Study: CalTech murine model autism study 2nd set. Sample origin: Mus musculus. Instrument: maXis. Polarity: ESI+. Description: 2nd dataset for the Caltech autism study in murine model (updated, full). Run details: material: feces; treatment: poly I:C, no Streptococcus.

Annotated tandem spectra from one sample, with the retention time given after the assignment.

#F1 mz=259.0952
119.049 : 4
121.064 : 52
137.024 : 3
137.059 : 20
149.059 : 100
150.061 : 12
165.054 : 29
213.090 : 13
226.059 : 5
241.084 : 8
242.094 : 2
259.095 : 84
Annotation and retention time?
[M+H]+ of C15H14O4: O-Desmethylangolensin, CC(C(=O)c1ccc(O)cc1O)c1ccc(O)cc1. Class: Stilbenes. Confidence 0.96. It comes off at 4.3 min.
Candidates for C15H14O4 [M+H]+, with the chance of each: 96% O-Desmethylangolensin, CC(C(=O)c1ccc(O)cc1O)c1ccc(O)cc1; 4% none of these
Fragment ions: 259.095 C15H15O4+ (precursor); 241.084 C15H13O3+; 213.090 C14H13O2+; 165.054 C9H9O3+ (piece *C(C)C(=O)c1ccc(O)cc1O); 149.059 C9H9O2+ (piece *C(=O)C(C)c1ccc(O)cc1); 137.059 C8H9O2+; 121.064 C8H9O+ (piece *C(C)c1ccc(O)cc1)

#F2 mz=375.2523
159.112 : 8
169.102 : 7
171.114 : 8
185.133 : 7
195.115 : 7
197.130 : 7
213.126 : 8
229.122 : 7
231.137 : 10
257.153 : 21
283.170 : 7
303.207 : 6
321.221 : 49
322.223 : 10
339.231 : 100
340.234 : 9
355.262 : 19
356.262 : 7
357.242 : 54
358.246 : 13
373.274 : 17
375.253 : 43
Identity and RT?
Composition C23H35O4+; not identified further. Confidence 1.00. It comes off at 4.2 min.
Candidates for C23H34O4 [M+H]+, with the chance of each: 5% Digitoxigenin, CC12CCC(O)CC1CCC1C2CCC2(C)C(C3=CC(=O)OC3)CCC12O; 4% CC12CCC(O)CC1CCC1C2CC(O)C2(C)C(C3=CC(=O)OC3)CCC12; 4% CC12CCC(O)CC1CCC1(O)C2CCC2(C)C(C3=CC(=O)OC3)CCC21; 4% CC(CC(=O)O)C1CCC2C3C(=O)CC4CC(=O)CCC4(C)C3CCC12C; 4% Calcitroate, C=C1C(=CC=C2CCCC3(C)C2CCC3C(C)CC(=O)O)CC(O)CC1O; 79% none of these
Fragment ions: 375.253 C23H35O4+ (precursor); 357.242 C23H33O3+; 339.231 C23H31O2+; 321.221 C23H29O+; 257.153 C17H21O2+; 231.137 C15H19O2+; 229.122 C15H17O2+; 213.126 C15H17O+

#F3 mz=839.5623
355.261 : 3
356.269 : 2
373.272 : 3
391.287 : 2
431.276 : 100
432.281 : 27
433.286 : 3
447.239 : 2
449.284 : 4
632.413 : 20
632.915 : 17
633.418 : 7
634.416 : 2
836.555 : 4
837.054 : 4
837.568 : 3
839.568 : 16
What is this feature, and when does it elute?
Composition C48H80NaO10+; not identified further. Class: Steroids and steroid derivatives. Confidence 1.00. It comes off at 4.9 min.

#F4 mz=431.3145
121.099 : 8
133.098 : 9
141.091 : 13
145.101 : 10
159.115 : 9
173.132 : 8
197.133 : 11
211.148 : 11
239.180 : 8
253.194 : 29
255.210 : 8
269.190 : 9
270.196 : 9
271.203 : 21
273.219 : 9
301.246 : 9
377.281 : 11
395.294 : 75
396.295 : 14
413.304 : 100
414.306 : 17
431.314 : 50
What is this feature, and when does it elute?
Composition C27H43O4+; not identified further. Class: Steroids and steroid derivatives. Confidence 1.00. It comes off at 4.1 min.
Fragment ions: 431.314 C27H43O4+ (precursor); 413.304 C27H41O3+; 395.294 C27H39O2+; 377.281 C27H37O+; 273.219 C19H29O+; 255.210 C19H27+; 253.194 C19H25+; 173.132 C13H17+; 145.101 C11H13+; 141.091 C8H13O2+

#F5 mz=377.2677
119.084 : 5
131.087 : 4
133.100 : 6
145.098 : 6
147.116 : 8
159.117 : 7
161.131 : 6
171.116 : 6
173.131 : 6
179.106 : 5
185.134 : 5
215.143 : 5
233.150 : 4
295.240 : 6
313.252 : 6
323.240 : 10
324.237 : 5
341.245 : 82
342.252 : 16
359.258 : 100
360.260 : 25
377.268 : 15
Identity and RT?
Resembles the [M+H-2H2O]+ spectrum of 3alpha,6beta,7beta,12alpha-Tetrahydroxy-5beta-cholan-24-oic Acid (CC(CCC(=O)O)C1CCC2C3C(O)C(O)C4CC(O)CCC4(C)C3CC(O)C12C, m/z 389.2686); the precursor differs by -C. That gives C23H37O4+. Treat the relationship as a lead only. It comes off at 4.1 min.
Fragment ions: 377.268 C23H37O4+ (precursor); 359.258 C23H35O3+; 342.252 C23H34O2+•; 341.245 C23H33O2+; 313.252 C22H33O+; 295.240 C22H31+; 215.143 C15H19O+; 173.131 C13H17+; 171.116 C13H15+; 161.131 C12H17+; 159.117 C12H15+; 147.116 C11H15+; 133.100 C10H13+; 119.084 C9H11+

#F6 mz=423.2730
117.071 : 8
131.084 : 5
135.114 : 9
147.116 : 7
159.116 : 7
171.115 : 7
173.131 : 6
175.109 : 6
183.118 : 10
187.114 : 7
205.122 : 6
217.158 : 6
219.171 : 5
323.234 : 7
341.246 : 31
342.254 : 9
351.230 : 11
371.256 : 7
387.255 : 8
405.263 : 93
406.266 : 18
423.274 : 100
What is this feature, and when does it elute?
Composition C24H39O6+; not identified further. Confidence 0.98. It comes off at 5.1 min.
Fragment ions: 423.274 C24H39O6+ (precursor); 405.263 C24H37O5+; 351.230 C24H31O2+; 341.246 C23H33O2+; 323.234 C23H31O+; 217.158 C15H21O+; 205.122 C13H17O2+; 173.131 C13H17+; 171.115 C13H15+; 159.116 C12H15+; 147.116 C11H15+; 131.084 C10H11+

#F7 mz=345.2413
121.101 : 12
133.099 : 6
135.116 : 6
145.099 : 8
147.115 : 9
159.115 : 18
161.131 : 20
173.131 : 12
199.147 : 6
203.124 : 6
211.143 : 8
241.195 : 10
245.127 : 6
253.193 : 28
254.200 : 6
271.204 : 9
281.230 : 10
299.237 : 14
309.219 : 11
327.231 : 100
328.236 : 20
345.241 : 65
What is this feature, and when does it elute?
Composition C22H33O3+; not identified further. Confidence 1.00. It comes off at 4.0 min.
Candidates, with the chance of each: 17% Dinorhyocholic acid, CC(C(=O)O)C1CCC2C3C(O)C(O)C4CC(O)CCC4(C)C3CCC12C as [M+H-2H2O]+; 9% CC1C(=O)OC2CC3C4CCC5CC6OC6CC5(C)C4CCC3(C)C21 as [M+H]+; 7% CC1C(=O)OC2CC3C4CCC5CC(O)C(O)CC5(C)C4CCC3(C)C21 as [M+H-H2O]+; 4% CC(C(=O)O)C1CCC2C3CC(=O)C45CC4CCC5(C)C3CCC12C as [M+H]+; 4% CC1C(=O)OC2CC3C4CCC5CC(=O)CCC5(C)C4CCC3(C)C21 as [M+H]+; 59% none of these
Fragment ions: 345.241 C22H33O3+ (precursor); 327.231 C22H31O2+; 309.219 C22H29O+; 299.237 C21H31O+; 271.204 C19H27O+; 253.193 C19H25+; 199.147 C15H19+; 173.131 C13H17+; 161.131 C12H17+; 159.115 C12H15+; 135.116 C10H15+; 121.101 C9H13+

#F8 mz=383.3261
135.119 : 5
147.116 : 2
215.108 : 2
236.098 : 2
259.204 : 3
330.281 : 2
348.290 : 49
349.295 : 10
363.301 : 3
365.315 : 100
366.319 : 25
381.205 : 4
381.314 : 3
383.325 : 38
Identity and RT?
C22H43N2O3+; most likely C22H42N2O3 as [M+H]+. No structure assigned. Confidence 0.94. It comes off at 4.8 min.
Fragment ions: 383.325 C22H43N2O3+ (precursor); 365.315 C22H41N2O2+
